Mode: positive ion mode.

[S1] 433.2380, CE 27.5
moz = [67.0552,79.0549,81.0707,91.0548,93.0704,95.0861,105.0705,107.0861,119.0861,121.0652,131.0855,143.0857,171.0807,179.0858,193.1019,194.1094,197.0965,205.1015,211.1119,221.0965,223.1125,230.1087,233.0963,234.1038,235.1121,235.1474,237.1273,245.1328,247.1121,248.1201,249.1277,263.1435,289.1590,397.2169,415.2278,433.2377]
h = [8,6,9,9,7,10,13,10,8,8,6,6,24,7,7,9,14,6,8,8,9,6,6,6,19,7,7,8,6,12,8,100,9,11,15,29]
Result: Tentative composition C28H33O4+. (p = 0.57).
Fragment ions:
433.2377: C28H33O4+ (precursor)
415.2278: C28H31O3+ (H2O lost)
397.2169: C28H29O2+ (2 H2O lost)
289.1590: C21H21O+
263.1435: C19H19O+
249.1277: C18H17O+
248.1201: C18H16O+•
247.1121: C18H15O+
245.1328: C19H17+
237.1273: C17H17O+
235.1121: C17H15O+
233.0963: C17H13O+
223.1125: C16H15O+
221.0965: C16H13O+
211.1119: C15H15O+
205.1015: C16H13+
197.0965: C14H13O+
193.1019: C15H13+
179.0858: C14H11+
171.0807: C12H11O+
143.0857: C11H11+
131.0855: C10H11+
121.0652: C8H9O+
119.0861: C9H11+
107.0861: C8H11+
105.0705: C8H9+
95.0861: C7H11+
93.0704: C7H9+
91.0548: C7H7+
81.0707: C6H9+
79.0549: C6H7+
67.0552: C5H7+

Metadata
Organism listed for the study: Lycium chinense
Mass spectrometer: Q Exactive
Project: Reference metabolome of Lycium chinense, several tissues, redundant spectra removed
